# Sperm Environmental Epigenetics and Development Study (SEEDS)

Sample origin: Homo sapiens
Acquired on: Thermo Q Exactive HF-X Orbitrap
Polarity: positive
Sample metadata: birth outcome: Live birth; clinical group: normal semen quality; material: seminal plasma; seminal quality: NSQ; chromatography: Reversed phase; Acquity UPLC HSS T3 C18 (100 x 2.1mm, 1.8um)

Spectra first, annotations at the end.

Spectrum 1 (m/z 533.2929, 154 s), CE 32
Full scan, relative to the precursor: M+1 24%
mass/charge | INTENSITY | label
533.2931 | 29.0 | precursor
515.2836 | 3.5 | 
462.2559 | 2.4 | 
428.2504 | 26.9 | C19H34N5O6+
411.2240 | 2.2 | 
410.2400 | 7.0 | 
400.2562 | 3.8 | 
392.2301 | 2.2 | 
385.2092 | 3.0 | 
382.2447 | 1.7 | 
357.2111 | 3.7 | 
347.2286 | 5.5 | C15H31N4O5+
340.1861 | 1.4 | 
339.2035 | 2.4 | 
315.1663 | 28.5 | 
297.1559 | 13.3 | C13H21N4O4+
279.1445 | 2.2 | 
260.1962 | 2.8 | 
244.1293 | 24.7 | C10H18N3O4+
226.1189 | 28.1 | C10H16N3O3+
209.0928 | 2.1 | 
198.1238 | 11.3 | C9H16N3O2+
197.1658 | 2.0 | 
187.0721 | 2.7 | 
141.0663 | 3.0 | 
129.1024 | 100.0 | C6H13N2O+
86.0965 | 5.7 | C5H12N+
84.0809 | 22.1 | C5H10N+
Spectrum 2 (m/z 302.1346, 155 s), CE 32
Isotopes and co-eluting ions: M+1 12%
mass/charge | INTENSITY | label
302.1350 | 3.5 | precursor
284.1252 | 2.6 | 
284.0496 | 1.6 | 
239.1024 | 1.7 | 
187.1091 | 1.5 | 
187.0708 | 3.5 | 
173.0922 | 100.0 | C7H13N2O3+
169.0619 | 3.5 | 
141.0661 | 1.5 | 
130.0499 | 7.6 | C5H8NO3+
127.0860 | 4.8 | C6H11N2O+
116.0707 | 60.1 | C5H10NO2+
84.0443 | 5.5 | C4H6NO+
70.0653 | 7.9 | C4H8N+
Spectrum 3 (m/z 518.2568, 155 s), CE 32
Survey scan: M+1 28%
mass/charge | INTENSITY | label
518.2573 | 100.0 | precursor
501.2308 | 1.7 | 
403.2298 | 56.3 | C16H31N6O6+
389.2138 | 14.3 | C15H29N6O6+
371.2027 | 4.3 | 
304.1614 | 3.8 | C11H22N5O5+
287.1349 | 21.2 | 
274.1872 | 24.4 | C11H24N5O3+
270.1060 | 2.1 | 
257.1628 | 1.6 | 
256.1768 | 4.3 | C11H22N5O2+
245.1130 | 3.1 | C10H17N2O5+
244.1294 | 2.4 | C10H18N3O4+
239.1503 | 10.1 | C11H19N4O2+
215.1017 | 5.7 | C7H13N5O3+•
187.1078 | 35.7 | C8H15N2O3+
185.1027 | 1.5 | 
175.1189 | 11.4 | C6H15N4O2+
170.0821 | 1.6 | 
169.0964 | 2.7 | C8H13N2O2+
158.0926 | 5.0 | C6H12N3O2+
142.0865 | 4.3 | C7H12NO2+
127.0866 | 4.4 | C6H11N2O+
115.0867 | 9.2 | C5H11N2O+
113.0710 | 2.3 | C5H9N2O+
112.0870 | 8.7 | C5H10N3+
72.0808 | 13.8 | C4H10N+
70.0652 | 13.0 | C4H8N+
Spectrum 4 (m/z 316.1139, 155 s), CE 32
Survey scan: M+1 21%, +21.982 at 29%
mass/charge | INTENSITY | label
316.1136 | 36.0 | precursor
298.1002 | 26.4 | 
280.0929 | 20.7 | C12H14N3O5+ (2 H2O lost)
270.1082 | 33.9 | C11H16N3O5+ (CH2O2 lost)
252.0980 | 68.0 | C11H14N3O4+ (CH2O2 + H2O lost)
227.0663 | 72.0 | C9H11N2O5+ (C3H7NO2 lost)
224.1021 | 6.9 | 
209.0981 | 5.6 | 
209.0556 | 79.9 | C9H9N2O4+
205.1237 | 6.4 | 
205.0821 | 93.1 | C7H13N2O5+
199.0725 | 15.6 | C8H11N2O4+
182.0454 | 15.5 | C8H8NO4+
181.0606 | 62.5 | C8H9N2O3+
175.1194 | 5.2 | 
159.0767 | 48.1 | C6H11N2O3+
155.0824 | 10.8 | C7H11N2O2+
142.0502 | 5.9 | C6H8NO3+
139.0499 | 20.1 | C6H7N2O2+
129.1019 | 19.3 | C6H13N2O+
129.0663 | 9.5 | C5H9N2O2+
90.0550 | 95.0 | C3H8NO2+
88.0399 | 10.5 | C3H6NO2+
86.0963 | 20.3 | C5H12N+
84.0807 | 7.7 | C5H10N+
84.0445 | 100.0 | C4H6NO+
72.0810 | 13.1 | C4H10N+
70.0291 | 15.9 | C3H4NO+
Spectrum 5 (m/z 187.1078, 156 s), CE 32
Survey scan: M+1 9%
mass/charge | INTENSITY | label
187.1081 | 39.1 | precursor
172.9923 | 10.4 | 
170.0813 | 9.6 | C8H12NO3+ (NH3 lost)
169.0971 | 9.7 | C8H13N2O2+ (H2O lost)
159.9855 | 2.2 | 
154.9825 | 2.8 | 
152.0711 | 2.2 | 
144.9972 | 2.8 | 
142.0864 | 100.0 | C7H12NO2+ (CH3NO lost)
141.1029 | 2.1 | 
131.9536 | 1.4 | 
130.9826 | 1.1 | 
128.0707 | 10.6 | C6H10NO2+ (C2H5NO lost)
127.0868 | 56.1 | C6H11N2O+ (C2H4O2 lost)
124.0756 | 10.0 | C7H10NO+ (CH5NO2 lost)
116.9669 | 1.7 | 
116.0709 | 1.5 | 
99.0917 | 6.3 | C5H11N2+ (C3H4O3 lost)
98.0966 | 1.9 | 
98.0238 | 10.9 | C4H4NO2+ (C4H11NO lost)
96.0808 | 8.1 | C6H10N+ (C2H5NO3 lost)
94.0657 | 1.1 | 
88.0395 | 7.2 | C3H6NO2+ (C5H9NO lost)
85.0399 | 1.8 | 
82.0653 | 11.8 | C5H8N+
80.9450 | 4.3 | 
72.0809 | 85.4 | C4H10N+
55.0545 | 4.9 | C4H7+
Spectrum 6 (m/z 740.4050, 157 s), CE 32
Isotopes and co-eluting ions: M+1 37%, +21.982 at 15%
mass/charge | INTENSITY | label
740.4064 | 58.5 | precursor
722.4036 | 3.7 | 
591.2972 | 3.5 | 
495.2660 | 10.1 | 
475.2870 | 11.5 | C20H39N6O7+
374.2383 | 5.0 | 
367.1753 | 10.9 | 
305.1343 | 10.7 | C12H21N2O7+
288.1047 | 4.9 | 
266.1250 | 54.7 | C11H16N5O3+
249.0984 | 34.4 | C11H13N4O3+
248.1155 | 11.2 | C13H16N2O3+•
230.1543 | 9.9 | C15H20NO+
221.1033 | 10.2 | C10H13N4O2+
220.1190 | 4.5 | 
213.0870 | 4.0 | C9H13N2O4+
212.1015 | 6.2 | 
184.1086 | 4.2 | C8H14N3O2+
176.0821 | 5.5 | C9H10N3O+
155.0931 | 53.6 | C6H11N4O+
140.0718 | 3.8 | 
129.1023 | 45.4 | C6H13N2O+
123.0558 | 6.0 | C6H7N2O+
110.0713 | 100.0 | C5H8N3+
101.0710 | 4.2 | C4H9N2O+
84.0810 | 14.9 | C5H10N+
84.0444 | 3.8 | 
83.0610 | 3.9 | 
Spectrum 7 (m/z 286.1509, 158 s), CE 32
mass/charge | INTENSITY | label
286.1512 | 100.0 | precursor
269.1261 | 6.0 | 
268.1461 | 12.5 | 
262.1161 | 3.7 | 
234.0749 | 6.8 | 
229.0787 | 5.2 | 
227.1019 | 20.4 | 
222.0719 | 7.1 | 
209.0945 | 3.6 | 
199.0695 | 4.3 | 
185.1031 | 5.9 | C7H13N4O2+
181.0976 | 3.9 | C9H13N2O2+
157.1087 | 37.1 | C6H13N4O+
140.0823 | 9.2 | C6H10N3O+
130.0496 | 5.0 | C5H8NO3+
129.1027 | 4.4 | C6H13N2O+
116.0715 | 5.3 | C5H10NO2+
115.0862 | 6.3 | C5H11N2O+
112.0871 | 31.0 | C5H10N3+
102.0546 | 12.5 | C4H8NO2+
98.0598 | 10.7 | C5H8NO+
88.0389 | 4.7 | C3H6NO2+
84.0807 | 6.9 | C5H10N+
84.0444 | 15.5 | C4H6NO+
72.0810 | 4.8 | C4H10N+
70.0652 | 67.8 | C4H8N+
70.0288 | 5.2 | C3H4NO+
60.0561 | 11.5 | 
Spectrum 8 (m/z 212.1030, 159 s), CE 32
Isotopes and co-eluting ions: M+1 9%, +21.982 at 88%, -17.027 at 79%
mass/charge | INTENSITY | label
212.1005 | 5.5 | 
195.0766 | 100.0 | C9H11N2O3+ (NH3 lost)
194.1178 | 10.0 | 
166.0967 | 1.2 | 
153.0659 | 9.5 | C7H9N2O2+ (C2H5NO lost)
152.1070 | 1.1 | 
148.1121 | 1.8 | 
125.0712 | 22.3 | C6H9N2O+ (C3H5NO2 lost)
Spectrum 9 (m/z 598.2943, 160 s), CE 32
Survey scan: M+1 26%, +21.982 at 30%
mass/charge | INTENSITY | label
598.2923 | 78.0 | precursor
290.1671 | 16.0 | 
251.1503 | 59.4 | C12H19N4O2+
223.1558 | 48.4 | C11H19N4O+
191.2411 | 16.1 | 
178.1343 | 15.8 | C10H16N3+
110.0717 | 100.0 | C5H8N3+
Spectrum 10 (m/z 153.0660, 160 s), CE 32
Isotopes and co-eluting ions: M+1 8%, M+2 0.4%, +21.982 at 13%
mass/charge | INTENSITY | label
153.0660 | 100.0 | precursor
136.0403 | 0.7 | C7H6NO2+ (NH3 lost)
122.0240 | 0.7 | C6H4NO2+ (CH5N lost)
110.0599 | 1.3 | C6H8NO+ (HNCO lost)
108.0440 | 1.3 | C6H6NO+ (CH3NO lost)
Spectrum 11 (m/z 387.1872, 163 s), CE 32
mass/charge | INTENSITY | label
387.1872 | 7.7 | precursor
383.1571 | 5.6 | 
373.1724 | 31.7 | C15H25N4O7+ (CH2 lost)
372.1883 | 14.3 | 
356.1620 | 6.1 | 
355.1613 | 37.0 | C15H23N4O6+ (CH4O lost)
337.1507 | 22.5 | C15H21N4O5+ (CH6O2 lost)
284.0859 | 7.8 | 
262.1399 | 25.7 | C10H20N3O5+
258.1458 | 11.7 | C11H20N3O4+
245.1120 | 5.6 | 
240.1348 | 26.7 | C11H18N3O3+
239.1509 | 17.7 | C11H19N4O2+
227.0659 | 6.9 | C9H11N2O5+
226.1190 | 9.2 | C10H16N3O3+
222.1236 | 7.8 | C11H16N3O2+
181.0613 | 15.0 | C8H9N2O3+
139.0504 | 5.9 | C6H7N2O2+
134.0449 | 12.4 | C4H8NO4+
130.1063 | 4.9 | 
129.1024 | 100.0 | C6H13N2O+
101.0711 | 10.7 | C4H9N2O+
88.0393 | 7.9 | C3H6NO2+
84.0809 | 38.1 | C5H10N+
84.0445 | 36.0 | C4H6NO+
83.0604 | 5.1 | C4H7N2+
72.0809 | 69.3 | C4H10N+
70.0289 | 5.2 | C3H4NO+
Spectrum 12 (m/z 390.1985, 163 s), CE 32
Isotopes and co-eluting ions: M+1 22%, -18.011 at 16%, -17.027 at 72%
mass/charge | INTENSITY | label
390.1988 | 15.7 | precursor
373.1716 | 39.1 | C15H25N4O7+ (NH3 lost)
372.1878 | 36.1 | C15H26N5O6+ (H2O lost)
355.1630 | 1.8 | 
272.1250 | 2.0 | 
262.1397 | 5.4 | C10H20N3O5+
258.1474 | 2.6 | 
257.1624 | 2.7 | 
245.1146 | 1.2 | 
240.1342 | 35.5 | C11H18N3O3+
239.1503 | 40.4 | C11H19N4O2+
223.1074 | 3.5 | 
222.1239 | 8.2 | C11H16N3O2+
195.1141 | 3.0 | 
194.1293 | 1.7 | 
139.0869 | 3.7 | 
134.0438 | 1.1 | 
129.1023 | 100.0 | C6H13N2O+
129.0660 | 1.8 | 
128.0823 | 6.0 | C5H10N3O+
101.1070 | 1.2 | 
101.0708 | 2.1 | 
84.0808 | 25.3 | C5H10N+
84.0444 | 5.5 | C4H6NO+
83.0604 | 13.5 | C4H7N2+
Spectrum 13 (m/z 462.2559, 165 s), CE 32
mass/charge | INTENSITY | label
462.2549 | 42.1 | precursor
444.2428 | 5.5 | 
417.2289 | 3.3 | 
357.2133 | 22.9 | C16H29N4O5+
347.2310 | 4.4 | 
340.1863 | 4.3 | C16H26N3O5+
339.2026 | 8.1 | 
329.2186 | 5.8 | C15H29N4O4+
322.1774 | 3.3 | 
312.1877 | 3.0 | 
260.1957 | 10.4 | 
244.1306 | 43.9 | 
227.1063 | 2.9 | 
226.1193 | 31.5 | C10H16N3O3+
219.1334 | 6.3 | C9H19N2O4+
209.0929 | 4.3 | C10H13N2O3+
198.1237 | 22.1 | C9H16N3O2+
133.0611 | 12.0 | C4H9N2O3+
129.1024 | 100.0 | C6H13N2O+
110.0715 | 14.1 | C5H8N3+
106.0497 | 7.8 | C3H8NO3+
101.0712 | 4.3 | C4H9N2O+
88.0394 | 10.1 | C3H6NO2+
86.0965 | 34.6 | C5H12N+
84.0808 | 31.4 | C5H10N+
84.0444 | 6.7 | C4H6NO+
70.0287 | 3.1 | 
60.0445 | 3.0 | 
Spectrum 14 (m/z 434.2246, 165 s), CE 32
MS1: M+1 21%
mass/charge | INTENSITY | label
434.2267 | 31.7 | precursor
321.1396 | 23.2 | C11H21N4O7+
303.1298 | 5.5 | C11H19N4O6+
286.1040 | 4.4 | C11H16N3O6+
270.1451 | 13.8 | C12H20N3O4+
234.1087 | 89.3 | C8H16N3O5+
217.0821 | 19.8 | C8H13N2O5+
216.0978 | 33.0 | C8H14N3O4+
201.1237 | 10.1 | C9H17N2O3+
199.0716 | 23.7 | C8H11N2O4+
183.1130 | 11.2 | C9H15N2O2+
175.0710 | 3.7 | 
173.1288 | 10.2 | C8H17N2O2+
171.0778 | 4.0 | 
170.0445 | 10.9 | C7H8NO4+
147.0768 | 100.0 | C5H11N2O3+
130.0501 | 40.4 | C5H8NO3+
129.0666 | 3.9 | 
110.0715 | 9.4 | C5H8N3+
105.0659 | 5.1 | C3H9N2O2+
101.0712 | 7.5 | C4H9N2O+
86.0965 | 56.2 | C5H12N+
84.0808 | 4.1 | C5H10N+
84.0450 | 9.5 | C4H6NO+
72.0808 | 14.9 | C4H10N+
70.0285 | 3.6 | 
69.0702 | 3.4 | 
60.0447 | 14.5 | C2H6NO+
Spectrum 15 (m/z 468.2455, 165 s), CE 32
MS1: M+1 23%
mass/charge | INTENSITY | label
468.2457 | 81.7 | precursor
450.2357 | 19.0 | C21H32N5O6+ (H2O lost)
440.2511 | 33.8 | C20H34N5O6+ (CO lost)
422.2404 | 3.3 | 
355.1613 | 26.3 | C15H23N4O6+
340.1854 | 1.6 | 
337.1506 | 15.1 | C15H21N4O5+
319.1394 | 5.4 | C15H19N4O4+
309.1576 | 4.8 | 
244.1308 | 5.7 | 
227.0676 | 2.3 | 
226.1195 | 18.8 | C10H16N3O3+
214.1913 | 3.1 | 
209.0951 | 2.8 | 
209.0537 | 2.8 | 
207.1497 | 8.6 | C12H19N2O+
198.1232 | 4.3 | C9H16N3O2+
197.1656 | 3.5 | 
181.0620 | 5.1 | 
152.1436 | 2.4 | 
133.0623 | 1.4 | 
129.1025 | 100.0 | C6H13N2O+
110.0712 | 1.4 | 
102.0550 | 1.3 | 
86.0965 | 12.8 | C5H12N+
84.0809 | 46.2 | C5H10N+
84.0449 | 4.9 | C4H6NO+
52.0239 | 2.3 | 
Spectrum 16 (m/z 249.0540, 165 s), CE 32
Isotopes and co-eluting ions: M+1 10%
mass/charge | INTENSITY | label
249.0529 | 16.3 | precursor
234.9511 | 5.5 | 
231.0447 | 1.6 | 
205.0030 | 1.3 | 
203.1138 | 2.3 | 
203.0487 | 100.0 | C7H11N2O3S+ (CH2O2 lost)
192.9106 | 1.3 | 
186.0217 | 2.1 | 
185.0371 | 1.5 | 
174.9008 | 2.6 | 
162.0217 | 13.4 | C5H8NO3S+ (C3H5NO2 lost)
157.0431 | 3.5 | 
146.0267 | 20.1 | C5H8NO2S+
144.0119 | 6.6 | C5H6NO2S+
143.0016 | 2.6 | 
128.0165 | 1.6 | 
124.9912 | 2.7 | 
116.0169 | 11.7 | C4H6NOS+
100.0216 | 17.8 | C4H6NS+
88.0394 | 3.5 | 
84.9598 | 3.8 | 
76.0394 | 3.1 | 
Spectrum 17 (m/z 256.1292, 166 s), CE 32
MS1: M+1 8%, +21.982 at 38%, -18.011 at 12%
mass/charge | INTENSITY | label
256.1291 | 35.3 | precursor
241.9109 | 1.2 | 
240.0862 | 1.4 | 
239.1012 | 6.3 | 
238.1188 | 91.7 | C11H16N3O3+ (H2O lost)
221.0923 | 12.2 | C11H13N2O3+ (H2O + NH3 lost)
220.1087 | 1.7 | 
211.1067 | 3.2 | 
210.1241 | 10.9 | C10H16N3O2+ (CH2O2 lost)
209.0563 | 1.3 | 
203.0816 | 1.2 | 
196.9193 | 2.2 | 
193.0978 | 12.7 | C10H13N2O2+ (CH5NO2 lost)
183.9124 | 2.9 | 
165.1023 | 4.7 | C9H13N2O+ (C2H5NO3 lost)
156.0657 | 1.7 | 
155.0816 | 4.7 | C7H11N2O2+
151.0508 | 1.6 | 
145.0974 | 100.0 | C6H13N2O2+
141.1030 | 2.3 | 
128.0709 | 30.5 | C6H10NO2+
127.0867 | 4.6 | C6H11N2O+
110.0602 | 3.0 | 
100.0757 | 24.8 | C5H10NO+
86.0962 | 1.2 | 
84.0445 | 19.3 | C4H6NO+
82.0650 | 10.1 | C5H8N+
56.0499 | 1.5 | 
Spectrum 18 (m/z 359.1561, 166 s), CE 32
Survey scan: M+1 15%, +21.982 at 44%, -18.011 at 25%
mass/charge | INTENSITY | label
342.1289 | 6.6 | C14H20N3O7+ (NH3 lost)
341.1462 | 40.1 | C14H21N4O6+ (H2O lost)
334.1514 | 4.5 | 
324.1199 | 41.4 | C14H18N3O6+ (H2O + NH3 lost)
306.1103 | 10.7 | 
296.1248 | 5.6 | C13H18N3O5+ (CH5NO2 lost)
253.0938 | 5.3 | C10H13N4O4+
240.0979 | 61.1 | C10H14N3O4+
237.1340 | 4.6 | 
231.0978 | 18.2 | C9H15N2O5+
223.0722 | 7.6 | C10H11N2O4+
213.0865 | 45.7 | C9H13N2O4+
212.1030 | 30.9 | C9H14N3O3+
209.1382 | 6.6 | 
195.0774 | 17.3 | C9H11N2O3+
167.0824 | 8.2 | C8H11N2O2+
130.0503 | 10.9 | C5H8NO3+
129.1016 | 7.5 | C6H13N2O+
129.0662 | 79.2 | C5H9N2O2+
120.0653 | 50.1 | C4H10NO3+
110.0714 | 41.7 | C5H8N3+
102.0549 | 15.9 | C4H8NO2+
88.0390 | 9.5 | C3H6NO2+
84.0808 | 9.8 | C5H10N+
84.0444 | 100.0 | C4H6NO+
74.0602 | 12.4 | C3H8NO+
72.0810 | 5.6 | C4H10N+
56.0500 | 4.8 | C3H6N+
Spectrum 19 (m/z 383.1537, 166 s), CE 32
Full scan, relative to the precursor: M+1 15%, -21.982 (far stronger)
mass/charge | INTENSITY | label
383.1533 | 100.0 | precursor
366.1282 | 47.2 | C14H21N3NaO7+ (NH3 lost)
355.1584 | 2.6 | C13H24N4NaO6+ (CO lost)
337.1519 | 11.3 | 
319.1407 | 2.2 | 
294.1437 | 14.4 | C12H21N3NaO4+ (C2H3NO3 lost)
279.0950 | 4.2 | C11H16N2NaO5+
269.1116 | 6.5 | C10H18N2NaO5+
268.1263 | 31.6 | C10H19N3NaO4+
251.0993 | 8.3 | C7H15N4O6+
235.1078 | 2.0 | C12H15N2O3+
227.0668 | 7.1 | C9H11N2O5+
226.1189 | 4.1 | C10H16N3O3+
223.1084 | 2.7 | C11H15N2O3+
210.0888 | 2.1 | 
199.0709 | 1.9 | 
181.0599 | 2.5 | 
166.0112 | 5.5 | C5H5NNaO4+
164.0670 | 1.9 | 
156.0265 | 2.1 | C4H7NNaO4+
155.0428 | 38.5 | C4H8N2NaO3+
138.0153 | 3.3 | 
129.1024 | 14.2 | C6H13N2O+
110.0711 | 2.7 | C5H8N3+
99.0542 | 2.2 | 
84.0444 | 4.1 | C4H6NO+
72.0809 | 33.1 | C4H10N+
55.0545 | 1.9 | 
Spectrum 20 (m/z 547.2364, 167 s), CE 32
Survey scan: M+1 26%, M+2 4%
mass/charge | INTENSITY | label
547.2366 | 29.7 | precursor
529.2274 | 6.8 | C21H33N6O10+ (H2O lost)
401.1667 | 18.3 | C16H25N4O8+
383.1555 | 16.7 | 
373.1723 | 19.9 | C15H25N4O7+
355.1611 | 60.1 | 
337.1504 | 15.7 | 
302.0982 | 4.9 | C11H16N3O7+
284.0878 | 16.7 | C11H14N3O6+
272.1230 | 5.7 | 
246.1449 | 16.7 | C10H20N3O4+
244.1303 | 5.2 | C10H18N3O4+
229.1190 | 4.4 | 
227.0640 | 7.4 | 
226.1184 | 8.1 | C10H16N3O3+
181.0608 | 8.1 | C8H9N2O3+
173.0556 | 5.5 | C6H9N2O4+
156.1022 | 4.5 | C8H14NO2+
147.0766 | 100.0 | C5H11N2O3+
145.0609 | 4.6 | C5H9N2O3+
138.0914 | 4.5 | C8H12NO+
130.0500 | 39.5 | C5H8NO3+
129.1023 | 11.3 | C6H13N2O+
129.0675 | 3.9 | 
102.0550 | 6.6 | C4H8NO2+
101.0709 | 6.3 | C4H9N2O+
84.0445 | 23.7 | C4H6NO+
72.0809 | 68.2 | C4H10N+
Spectrum 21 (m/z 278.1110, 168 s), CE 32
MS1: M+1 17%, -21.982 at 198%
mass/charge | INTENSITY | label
278.1109 | 100.0 | precursor
261.8903 | 12.3 | 
205.9878 | 10.6 | 
205.0429 | 3.5 | 
196.8234 | 3.3 | 
191.0481 | 3.3 | 
162.0450 | 6.4 | 
102.0551 | 13.9 | C4H8NO2+
84.0805 | 4.2 | C5H10N+
84.0448 | 33.9 | C4H6NO+
72.0806 | 3.5 | C4H10N+
70.0651 | 3.9 | C4H8N+
Spectrum 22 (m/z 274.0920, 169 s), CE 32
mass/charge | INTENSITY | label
274.0897 | 33.8 | precursor
256.0863 | 7.8 | 
232.0833 | 9.7 | 
215.0538 | 10.5 | 
214.0715 | 10.6 | C9H12NO5+ (C2H4O2 lost)
197.0451 | 34.5 | C9H9O5+ (C2H7NO2 lost)
196.0629 | 16.1 | 
181.0618 | 8.4 | 
179.0345 | 15.4 | C9H7O4+ (C2H9NO3 lost)
178.0857 | 24.8 | C10H12NO2+ (CH4O5 lost)
178.0521 | 8.4 | 
167.0335 | 48.6 | C8H7O4+
166.0515 | 11.8 | 
151.0406 | 13.2 | 
150.0563 | 9.7 | 
147.0765 | 19.9 | 
145.0601 | 8.3 | 
138.0561 | 9.0 | 
130.0502 | 100.0 | C5H8NO3+
129.1028 | 11.1 | 
121.0285 | 63.8 | C7H5O2+
120.0453 | 9.3 | C7H6NO+
102.0558 | 12.6 | C4H8NO2+
101.0712 | 9.9 | 
84.0812 | 7.9 | C5H10N+
84.0445 | 90.5 | C4H6NO+
72.0808 | 61.7 | C4H10N+
60.0448 | 10.7 | C2H6NO+

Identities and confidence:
1 (533.2929): Ion C22H41N6O9+, likely [M+H]+ of C22H40N6O9; structure open. Class: Carboxylic acids and derivatives.
2 (302.1346): Ion C12H20N3O6+, likely [M+H]+ of C12H19N3O6; structure open. Class: Carboxylic acids and derivatives.
Possible structures for C12H19N3O6 [M+H]+ (probability): NC(CCC(=O)NCC(=O)N1CCCC1C(=O)O)C(=O)O (in silico) (22%); something else (78%)
3 (518.2568): Ion C20H36N7O9+, likely [M+H]+ of C20H35N7O9; structure open. Class: Polypeptides.
Possible structures for C20H35N7O9 [M+H]+ (probability): CC(C)C(NC(=O)C(N)CC(=O)O)C(=O)NC(CCCNC(=N)N)C(=O)NC(CCC(=O)O)C(=O)O (in silico) (15%); something else (85%)
4 (316.1139): The ion is C12H18N3O7+.
Possible structures (probability): Glu-Asp-Ala, CC(NC(=O)C(CC(=O)O)NC(=O)C(N)CCC(=O)O)C(=O)O as [M+H-H2O]+ (16%); CC(NC(=O)C(CC(=O)O)NC(=O)C1CCC(=O)N1)C(=O)O as [M+H]+ (in silico) (5%); something else (79%)
5 (187.1078): The ion is C8H15N2O3+. (p = 0.99)
6 (740.4050): Ion C31H54N11O10+, likely [M+H]+ of C31H53N11O10; structure open. (p = 0.93)
7 (286.1509): The ion is C11H20N5O4+. Class: Carboxylic acids and derivatives.
8 (212.1030): The ion is C9H14N3O3+.
9 (598.2943): The ion is C24H40N9O9+. Class: Polypeptides. (p = 1.00)
10 (153.0660): The ion is C7H9N2O2+. Possibly formed in the source.
11 (387.1872): The ion is C16H27N4O7+.
12 (390.1985): Ion C15H28N5O7+, likely [M+H]+ of C15H27N5O7; structure open. (p = 1.00).
Possible structures for C15H27N5O7 [M+H]+ (probability): Gln-Lys-Asp, NCCCCC(NC(=O)C(N)CCC(N)=O)C(=O)NC(CC(=O)O)C(=O)O (48%); something else (52%)
13 (462.2559): Ion C19H36N5O8+, likely [M+H]+ of C19H35N5O8; structure open.
Possible structures for C19H35N5O8 [M+H]+ (probability): CCC(C)C(NC(=O)C(CCCCN)NC(=O)C(N)CC(=O)O)C(=O)NC(CO)C(=O)O (in silico) (15%); CC(C)CC(NC(=O)C(CCCCN)NC(=O)C(N)CC(=O)O)C(=O)NC(CO)C(=O)O (in silico) (3%); something else (82%)
14 (434.2246): Ion C17H32N5O8+, likely [M+H]+ of C17H31N5O8; structure open. (p = 0.93).
Possible structures for C17H31N5O8 [M+H]+ (probability): CCC(C)C(NC(=O)C(N)CO)C(=O)NC(CO)C(=O)NC(CCC(N)=O)C(=O)O (in silico) (8%); CC(C)CC(NC(=O)C(N)CO)C(=O)NC(CO)C(=O)NC(CCC(N)=O)C(=O)O (in silico) (7%); something else (85%)
15 (468.2455): The ion is C21H34N5O7+. (p = 0.97)
16 (249.0540): Ion C8H13N2O5S+, likely [M+H]+ of C8H12N2O5S; structure open. (p = 0.97).
Possible structures for C8H12N2O5S [M+H]+ (probability): CC1(C(=O)O)NC(C(=O)NCC(=O)O)CS1 (in silico) (17%); O=C(O)CNC(=O)C1CSCC(C(=O)O)N1 (in silico) (3%); something else (80%)
17 (256.1292): The ion is C11H18N3O4+.
18 (359.1561): Ion C14H23N4O7+, likely [M+H]+ of C14H22N4O7; structure open. (p = 0.98)
19 (383.1537): Ion C14H24N4NaO7+, likely [M+Na]+ of C14H24N4O7; structure open. (p = 0.97)
20 (547.2364): Ion C21H35N6O11+, likely [M+H]+ of C21H34N6O11; structure open. Class: Polypeptides. (p = 0.95).
Possible structures for C21H34N6O11 [M+H]+ (probability): CC(C)C(NC(=O)CNC(=O)C(CC(=O)O)NC(=O)C(N)CCC(=O)O)C(=O)NC(CCC(N)=O)C(=O)O (in silico) (13%); something else (87%)
21 (278.1110): The ion is C11H17N3NaO4+. Another ion of the same compound would help confirm this. (p = 0.98)
22 (274.0920): The ion is C11H16NO7+. (p = 0.99).
Possible structures for C11H17NO8 [M+H-H2O]+ (probability): 5-N-Acetyl-2-deoxy-2,3-didehydro-neuraminic acid, CC(=O)NC1C(O)C=C(C(=O)O)OC1C(O)C(O)CO (22%); something else (78%)
